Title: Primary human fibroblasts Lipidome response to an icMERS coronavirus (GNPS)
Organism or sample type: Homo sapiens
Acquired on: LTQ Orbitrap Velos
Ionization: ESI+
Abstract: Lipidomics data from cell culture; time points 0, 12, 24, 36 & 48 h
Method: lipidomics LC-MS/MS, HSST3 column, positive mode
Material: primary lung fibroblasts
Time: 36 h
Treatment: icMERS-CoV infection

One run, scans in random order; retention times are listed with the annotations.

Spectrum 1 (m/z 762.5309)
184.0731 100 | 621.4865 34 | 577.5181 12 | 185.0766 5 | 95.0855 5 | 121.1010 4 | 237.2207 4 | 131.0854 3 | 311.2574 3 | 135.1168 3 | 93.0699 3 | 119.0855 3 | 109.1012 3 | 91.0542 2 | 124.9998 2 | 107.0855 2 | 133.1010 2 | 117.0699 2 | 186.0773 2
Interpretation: Ion C40H77NO10P+, likely [M+H]+ of C40H76NO10P; structure open. Estimated probability 0.95. RT 49.59 min.
Peak formulas, by exact mass: 95.0855 C7H11+ | 184.0731 C5H15NO4P+ | 577.5181 C37H69O4+ | 621.4865 C34H70O7P+

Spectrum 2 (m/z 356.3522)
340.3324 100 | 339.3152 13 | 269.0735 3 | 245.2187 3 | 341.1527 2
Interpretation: The ion is C22H46NO2+. Likely class: Fatty Acyls. Estimated probability 1.00. RT 44.95 min.

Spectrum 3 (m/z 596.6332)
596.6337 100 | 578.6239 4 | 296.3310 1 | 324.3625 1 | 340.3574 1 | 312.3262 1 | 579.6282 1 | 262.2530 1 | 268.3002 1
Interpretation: The ion is C39H82NO2+. Estimated probability 0.98. RT 60.71 min.
Peak formulas, by exact mass: 268.3002 C18H38N+ | 296.3310 C20H42N+ | 312.3262 C20H42NO+ | 324.3625 C22H46N+ | 340.3574 C22H46NO+ | 578.6239 C39H80NO+ loss of H2O | 596.6337 precursor

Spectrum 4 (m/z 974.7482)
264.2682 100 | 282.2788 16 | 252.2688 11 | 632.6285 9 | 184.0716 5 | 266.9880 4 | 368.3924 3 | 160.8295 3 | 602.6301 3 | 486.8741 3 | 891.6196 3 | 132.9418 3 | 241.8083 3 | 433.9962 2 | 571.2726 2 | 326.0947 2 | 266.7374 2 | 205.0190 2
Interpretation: Ion C54H104NO13+, likely [M+H]+ of C54H103NO13; structure open. Likely class: Sphingolipids. Estimated probability 0.97. RT 62.06 min.
Peak formulas, by exact mass: 252.2688 C17H34N+ | 264.2682 C18H34N+ | 282.2788 C18H36NO+

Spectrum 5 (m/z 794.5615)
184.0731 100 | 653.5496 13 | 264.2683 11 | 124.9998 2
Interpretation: The ion is C45H81NO8P+. Likely class: Glycerophospholipids. Estimated probability 0.99. RT 57.44 min.
Peak formulas, by exact mass: 184.0731 C5H15NO4P+ | 264.2683 C18H34N+ | 653.5496 C43H73O4+

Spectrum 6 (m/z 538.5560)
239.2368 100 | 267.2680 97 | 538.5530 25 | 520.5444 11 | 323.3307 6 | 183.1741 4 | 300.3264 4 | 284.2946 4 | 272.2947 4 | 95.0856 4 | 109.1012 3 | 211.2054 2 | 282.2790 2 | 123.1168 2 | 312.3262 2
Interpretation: Ion C35H72NO2+, likely [M+H]+ of C35H71NO2; structure open. Estimated probability 0.77. RT 59.94 min.
Peak formulas, by exact mass: 183.1741 C12H23O+ | 239.2368 C16H31O+ | 267.2680 C18H35O+ | 284.2946 C18H38NO+ | 300.3264 C19H42NO+ | 323.3307 C22H43O+ | 520.5444 C35H70NO+ loss of H2O | 538.5530 precursor

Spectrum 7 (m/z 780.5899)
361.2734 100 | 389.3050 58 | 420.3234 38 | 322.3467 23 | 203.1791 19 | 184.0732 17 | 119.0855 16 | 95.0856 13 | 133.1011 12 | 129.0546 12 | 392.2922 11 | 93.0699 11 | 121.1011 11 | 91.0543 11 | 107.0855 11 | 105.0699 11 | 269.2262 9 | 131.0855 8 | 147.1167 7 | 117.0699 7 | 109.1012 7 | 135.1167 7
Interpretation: The ion is C45H83NO7P+. Estimated probability 1.00. RT 61.51 min.
Peak formulas, by exact mass: 91.0543 C7H7+ | 93.0699 C7H9+ | 95.0856 C7H11+ | 105.0699 C8H9+ | 107.0855 C8H11+ | 109.1012 C8H13+ | 117.0699 C9H9+ | 119.0855 C9H11+ | 121.1011 C9H13+ | 129.0546 C6H9O3+ | 131.0855 C10H11+ | 133.1011 C10H13+ | 135.1167 C10H15+ | 147.1167 C11H15+ | 184.0732 C5H15NO4P+ | 203.1791 C15H23+ | 269.2262 C20H29+ | 322.3467 C22H44N+ | 361.2734 C23H37O3+ | 389.3050 C25H41O3+

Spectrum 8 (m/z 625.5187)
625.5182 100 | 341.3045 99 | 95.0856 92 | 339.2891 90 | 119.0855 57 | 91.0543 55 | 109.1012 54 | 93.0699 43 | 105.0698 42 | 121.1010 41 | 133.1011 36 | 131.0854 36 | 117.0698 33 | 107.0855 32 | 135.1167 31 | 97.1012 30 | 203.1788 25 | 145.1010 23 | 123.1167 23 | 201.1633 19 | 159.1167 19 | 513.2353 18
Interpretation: Tentative composition C41H69O4+. Estimated probability 0.80. RT 47.32 min.
Peak formulas, by exact mass: 91.0543 C7H7+ | 93.0699 C7H9+ | 95.0856 C7H11+ | 97.1012 C7H13+ | 105.0698 C8H9+ | 107.0855 C8H11+ | 109.1012 C8H13+ | 117.0698 C9H9+ | 119.0855 C9H11+ | 121.1010 C9H13+ | 123.1167 C9H15+ | 131.0854 C10H11+ | 133.1011 C10H13+ | 135.1167 C10H15+ | 145.1010 C11H13+ | 159.1167 C12H15+ | 201.1633 C15H21+ | 203.1788 C15H23+ | 339.2891 C21H39O3+ | 341.3045 C21H41O3+ | 625.5182 precursor

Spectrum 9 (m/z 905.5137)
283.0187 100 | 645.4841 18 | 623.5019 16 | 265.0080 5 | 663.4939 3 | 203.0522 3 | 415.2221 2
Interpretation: [M+Na]+ of PI 38:6, C47H79O13P. Estimated probability 0.98. RT 44.02 min.
Peak formulas, by exact mass: 265.0080 C6H11NaO8P+ | 283.0187 C6H13NaO9P+

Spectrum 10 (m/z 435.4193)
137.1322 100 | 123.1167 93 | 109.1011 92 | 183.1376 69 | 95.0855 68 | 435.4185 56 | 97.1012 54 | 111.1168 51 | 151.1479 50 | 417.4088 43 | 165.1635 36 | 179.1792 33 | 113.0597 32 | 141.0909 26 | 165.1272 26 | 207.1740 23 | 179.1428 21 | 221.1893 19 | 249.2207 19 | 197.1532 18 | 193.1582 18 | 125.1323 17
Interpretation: The ion is C29H55O2+. Estimated probability 0.93. RT 51.87 min.
Peak formulas, by exact mass: 95.0855 C7H11+ | 97.1012 C7H13+ | 109.1011 C8H13+ | 111.1168 C8H15+ | 113.0597 C6H9O2+ | 123.1167 C9H15+ | 125.1323 C9H17+ | 137.1322 C10H17+ | 141.0909 C8H13O2+ | 151.1479 C11H19+ | 165.1272 C11H17O+ | 165.1635 C12H21+ | 179.1428 C12H19O+ | 179.1792 C13H23+ | 183.1376 C11H19O2+ | 193.1582 C13H21O+ | 197.1532 C12H21O2+ | 207.1740 C14H23O+ | 221.1893 C15H25O+ | 249.2207 C17H29O+ | 417.4088 C29H53O+ loss of H2O | 435.4185 precursor

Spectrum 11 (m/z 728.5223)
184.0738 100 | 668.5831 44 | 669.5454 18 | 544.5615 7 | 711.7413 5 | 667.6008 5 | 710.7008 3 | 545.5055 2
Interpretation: Fragments are those of a phosphatidylcholine. Mass fits PC 32:3, C40H74NO8P, as [M+H]+. RT 47.15 min.
Peak formulas, by exact mass: 184.0738 C5H15NO4P+

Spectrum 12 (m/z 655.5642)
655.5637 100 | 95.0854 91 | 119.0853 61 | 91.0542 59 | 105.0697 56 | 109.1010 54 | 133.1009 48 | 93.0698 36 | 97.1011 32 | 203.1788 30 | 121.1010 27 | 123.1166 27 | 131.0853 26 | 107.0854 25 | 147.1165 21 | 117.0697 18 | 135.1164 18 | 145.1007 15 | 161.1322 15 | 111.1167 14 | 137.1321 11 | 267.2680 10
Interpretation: Ion C43H75O4+, likely [M+H-H2O]+ of C43H76O5; structure open. Likely class: Glycerolipids. Estimated probability 0.97. RT 52.82 min.
Peak formulas, by exact mass: 91.0542 C7H7+ | 93.0698 C7H9+ | 95.0854 C7H11+ | 97.1011 C7H13+ | 105.0697 C8H9+ | 107.0854 C8H11+ | 109.1010 C8H13+ | 111.1167 C8H15+ | 117.0697 C9H9+ | 119.0853 C9H11+ | 121.1010 C9H13+ | 123.1166 C9H15+ | 131.0853 C10H11+ | 133.1009 C10H13+ | 135.1164 C10H15+ | 137.1321 C10H17+ | 145.1007 C11H13+ | 147.1165 C11H15+ | 161.1322 C12H17+ | 203.1788 C15H23+ | 267.2680 C18H35O+ | 655.5637 precursor

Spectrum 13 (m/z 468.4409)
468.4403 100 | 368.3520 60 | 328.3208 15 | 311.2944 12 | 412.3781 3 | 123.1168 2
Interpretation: Ion C29H58NO3+, likely [M+H]+ of C29H57NO3; structure open. Likely class: Fatty Acyls. Estimated probability 0.92. RT 50.94 min.
Peak formulas, by exact mass: 311.2944 C20H39O2+ | 328.3208 C20H42NO2+ | 368.3520 C23H46NO2+ | 412.3781 C25H50NO3+ loss of C4H8 | 468.4403 precursor
Possible structures for C29H57NO3 [M+H]+ (probability): CCCCCCCCCCCCCCCCCC(=O)OCCN1C(C)(C)CC(O)CC1(C)C: 51% | not listed: 49%

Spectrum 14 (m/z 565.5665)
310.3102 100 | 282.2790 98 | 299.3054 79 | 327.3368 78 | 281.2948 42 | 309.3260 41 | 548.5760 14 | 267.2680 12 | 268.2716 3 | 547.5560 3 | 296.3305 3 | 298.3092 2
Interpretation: Ion C36H73N2O2+, likely [M+H]+ of C36H72N2O2; structure open. Estimated probability 0.98. RT 59.98 min.
Peak formulas, by exact mass: 267.2680 C18H35O+ | 281.2948 C18H37N2+ | 282.2790 C18H36NO+ | 299.3054 C18H39N2O+ | 309.3260 C20H41N2+ | 310.3102 C20H40NO+ | 327.3368 C20H43N2O+
Possible structures for C36H72N2O2 [M+H]+ (probability): N-[2-(hexadecanoylamino)ethyl]octadecanamide, CCCCCCCCCCCCCCCCCC(=O)NCCNC(=O)CCCCCCCCCCCCCCC: 53% | not listed: 47%

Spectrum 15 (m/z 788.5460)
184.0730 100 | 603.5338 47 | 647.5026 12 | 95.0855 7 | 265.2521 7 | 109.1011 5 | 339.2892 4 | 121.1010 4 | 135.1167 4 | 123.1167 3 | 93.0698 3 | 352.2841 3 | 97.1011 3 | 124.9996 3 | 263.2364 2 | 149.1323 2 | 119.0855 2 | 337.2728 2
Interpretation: Level 3: PS 36:2 | C42H78NO10P | [M+H]+. RT 50.89 min.
Peak formulas, by exact mass: 95.0855 C7H11+ | 109.1011 C8H13+ | 265.2521 C18H33O+ | 339.2892 C21H39O3+ | 603.5338 C39H71O4+ | 647.5026 C36H72O7P+

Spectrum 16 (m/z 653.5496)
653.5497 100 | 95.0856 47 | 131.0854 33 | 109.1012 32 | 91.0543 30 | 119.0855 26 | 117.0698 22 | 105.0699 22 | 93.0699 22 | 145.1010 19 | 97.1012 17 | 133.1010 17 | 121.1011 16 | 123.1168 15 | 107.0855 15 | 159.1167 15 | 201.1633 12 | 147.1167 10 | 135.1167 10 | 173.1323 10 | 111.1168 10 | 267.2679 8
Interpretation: The ion is C43H73O4+. Estimated probability 0.98. RT 50.49 min.
Peak formulas, by exact mass: 91.0543 C7H7+ | 93.0699 C7H9+ | 95.0856 C7H11+ | 97.1012 C7H13+ | 105.0699 C8H9+ | 107.0855 C8H11+ | 109.1012 C8H13+ | 111.1168 C8H15+ | 117.0698 C9H9+ | 119.0855 C9H11+ | 121.1011 C9H13+ | 123.1168 C9H15+ | 131.0854 C10H11+ | 133.1010 C10H13+ | 135.1167 C10H15+ | 145.1010 C11H13+ | 147.1167 C11H15+ | 159.1167 C12H15+ | 173.1323 C13H17+ | 201.1633 C15H21+ | 267.2679 C18H35O+ | 653.5497 precursor

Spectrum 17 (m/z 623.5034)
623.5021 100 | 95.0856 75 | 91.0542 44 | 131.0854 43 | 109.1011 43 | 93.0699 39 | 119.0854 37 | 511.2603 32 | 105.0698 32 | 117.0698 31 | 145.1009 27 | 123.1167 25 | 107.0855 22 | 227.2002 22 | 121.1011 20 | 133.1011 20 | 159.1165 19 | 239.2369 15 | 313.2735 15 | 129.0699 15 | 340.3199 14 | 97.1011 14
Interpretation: Ion C41H67O4+, likely [M+H-H2O]+ of C41H68O5; structure open. Likely class: Glycerolipids. Estimated probability 0.95. RT 44.25 min.
Peak formulas, by exact mass: 91.0542 C7H7+ | 93.0699 C7H9+ | 95.0856 C7H11+ | 97.1011 C7H13+ | 105.0698 C8H9+ | 107.0855 C8H11+ | 109.1011 C8H13+ | 117.0698 C9H9+ | 119.0854 C9H11+ | 121.1011 C9H13+ | 123.1167 C9H15+ | 129.0699 C10H9+ | 131.0854 C10H11+ | 133.1011 C10H13+ | 145.1009 C11H13+ | 159.1165 C12H15+ | 227.2002 C14H27O2+ | 239.2369 C16H31O+ | 313.2735 C19H37O3+ | 623.5021 precursor

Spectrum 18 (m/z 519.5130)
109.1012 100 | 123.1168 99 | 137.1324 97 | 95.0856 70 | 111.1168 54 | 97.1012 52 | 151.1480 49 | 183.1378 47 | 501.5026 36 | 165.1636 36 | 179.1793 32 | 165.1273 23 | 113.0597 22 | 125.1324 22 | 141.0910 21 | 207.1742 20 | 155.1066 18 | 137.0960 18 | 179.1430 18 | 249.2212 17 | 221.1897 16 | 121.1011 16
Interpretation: Ion C35H67O2+, likely [M+H]+ of C35H66O2; structure open. Estimated probability 0.81. RT 60.09 min.
Peak formulas, by exact mass: 95.0856 C7H11+ | 97.1012 C7H13+ | 109.1012 C8H13+ | 111.1168 C8H15+ | 113.0597 C6H9O2+ | 121.1011 C9H13+ | 123.1168 C9H15+ | 125.1324 C9H17+ | 137.0960 C9H13O+ | 137.1324 C10H17+ | 141.0910 C8H13O2+ | 151.1480 C11H19+ | 155.1066 C9H15O2+ | 165.1273 C11H17O+ | 165.1636 C12H21+ | 179.1430 C12H19O+ | 179.1793 C13H23+ | 183.1378 C11H19O2+ | 207.1742 C14H23O+ | 221.1897 C15H25O+ | 249.2212 C17H29O+ | 501.5026 C35H65O+ loss of H2O
Possible structures for C35H66O2 [M+H]+ (probability): CCCCCCCCCCCCCCCCCCCCCCCCCCCCCCC1=CC(C)OC1=O (in silico): 12% | not listed: 88%

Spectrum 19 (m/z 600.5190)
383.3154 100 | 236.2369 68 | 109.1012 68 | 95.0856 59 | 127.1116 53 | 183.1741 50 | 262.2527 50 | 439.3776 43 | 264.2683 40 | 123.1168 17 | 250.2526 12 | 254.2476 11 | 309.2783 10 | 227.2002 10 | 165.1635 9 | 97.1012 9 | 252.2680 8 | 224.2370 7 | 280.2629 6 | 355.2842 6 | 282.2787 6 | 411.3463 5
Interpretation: The ion is C35H70NO6+. Likely class: Glycerolipids. Estimated probability 1.00. RT 59.67 min.
Peak formulas, by exact mass: 95.0856 C7H11+ | 97.1012 C7H13+ | 109.1012 C8H13+ | 123.1168 C9H15+ | 127.1116 C8H15O+ | 165.1635 C12H21+ | 183.1741 C12H23O+ | 224.2370 C15H30N+ | 227.2002 C14H27O2+ | 236.2369 C16H30N+ | 250.2526 C17H32N+ | 252.2680 C17H34N+ | 254.2476 C16H32NO+ | 262.2527 C18H32N+ | 264.2683 C18H34N+ | 280.2629 C18H34NO+ | 282.2787 C18H36NO+ | 309.2783 C20H37O2+ | 355.2842 C21H39O4+ | 383.3154 C23H43O4+ | 411.3463 C25H47O4+ | 439.3776 C27H51O4+

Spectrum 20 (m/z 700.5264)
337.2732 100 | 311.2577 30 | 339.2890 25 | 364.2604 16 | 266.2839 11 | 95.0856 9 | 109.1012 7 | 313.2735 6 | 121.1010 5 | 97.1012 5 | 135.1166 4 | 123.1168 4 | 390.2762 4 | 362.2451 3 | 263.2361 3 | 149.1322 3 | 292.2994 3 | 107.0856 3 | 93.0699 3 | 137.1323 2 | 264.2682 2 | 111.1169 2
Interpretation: Tentative: PE O-34:3 (C39H74NO7P, [M+H]+). Belongs to ether phosphatidylethanolamine. RT 55.98 min.
Peak formulas, by exact mass: 93.0699 C7H9+ | 95.0856 C7H11+ | 97.1012 C7H13+ | 107.0856 C8H11+ | 109.1012 C8H13+ | 111.1169 C8H15+ | 121.1010 C9H13+ | 123.1168 C9H15+ | 135.1166 C10H15+ | 137.1323 C10H17+ | 149.1322 C11H17+ | 263.2361 C18H31O+ | 266.2839 C18H36N+ | 311.2577 C19H35O3+ | 313.2735 C19H37O3+ | 337.2732 C21H37O3+ | 339.2890 C21H39O3+ | 364.2604 C18H39NO4P+

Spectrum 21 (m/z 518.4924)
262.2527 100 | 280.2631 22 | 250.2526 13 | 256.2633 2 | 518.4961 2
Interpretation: The ion is C34H64NO2+. Likely class: Sphingolipids. Estimated probability 1.00. RT 53.07 min.
Peak formulas, by exact mass: 250.2526 C17H32N+ | 262.2527 C18H32N+ | 280.2631 C18H34NO+ | 518.4961 precursor

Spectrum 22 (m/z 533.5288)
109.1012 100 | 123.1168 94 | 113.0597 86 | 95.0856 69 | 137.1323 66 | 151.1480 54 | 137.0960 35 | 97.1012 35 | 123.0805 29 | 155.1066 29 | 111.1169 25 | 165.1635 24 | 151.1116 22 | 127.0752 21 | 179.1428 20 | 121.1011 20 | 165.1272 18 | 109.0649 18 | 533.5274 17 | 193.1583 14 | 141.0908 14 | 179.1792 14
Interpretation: The ion is C36H69O2+. Estimated probability 0.93. RT 61.25 min.
Peak formulas, by exact mass: 95.0856 C7H11+ | 97.1012 C7H13+ | 109.0649 C7H9O+ | 109.1012 C8H13+ | 111.1169 C8H15+ | 113.0597 C6H9O2+ | 121.1011 C9H13+ | 123.0805 C8H11O+ | 123.1168 C9H15+ | 127.0752 C7H11O2+ | 137.0960 C9H13O+ | 137.1323 C10H17+ | 141.0908 C8H13O2+ | 151.1116 C10H15O+ | 151.1480 C11H19+ | 155.1066 C9H15O2+ | 165.1272 C11H17O+ | 165.1635 C12H21+ | 179.1428 C12H19O+ | 179.1792 C13H23+ | 193.1583 C13H21O+ | 533.5274 precursor

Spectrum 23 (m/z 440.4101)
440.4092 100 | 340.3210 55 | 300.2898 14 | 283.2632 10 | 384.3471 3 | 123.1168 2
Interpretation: Ion C27H54NO3+, likely [M+H]+ of C27H53NO3; structure open. Estimated probability 0.93. RT 43.36 min.
Peak formulas, by exact mass: 283.2632 C18H35O2+ | 300.2898 C18H38NO2+ | 340.3210 C21H42NO2+ | 384.3471 C23H46NO3+ loss of C4H8 | 440.4092 precursor
Possible structures for C27H53NO3 [M+H]+ (probability): CCCCCCCCCCCCCCCC(=O)OCCN1C(C)(C)CC(O)CC1(C)C (in silico): 20% | not listed: 80%

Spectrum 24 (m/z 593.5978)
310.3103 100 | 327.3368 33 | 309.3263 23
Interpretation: Ion C38H77N2O2+, likely [M+H]+ of C38H76N2O2; structure open. Likely class: Fatty Acyls. Estimated probability 0.99. RT 62.40 min.
Peak formulas, by exact mass: 309.3263 C20H41N2+ | 310.3103 C20H40NO+ | 327.3368 C20H43N2O+
Possible structures for C38H76N2O2 [M+H]+ (probability): CCCCCCCCCCCCCCCCCC(=O)NCCNC(=O)CCCCCCCCCCCCCCCCC: 55% | not listed: 45%
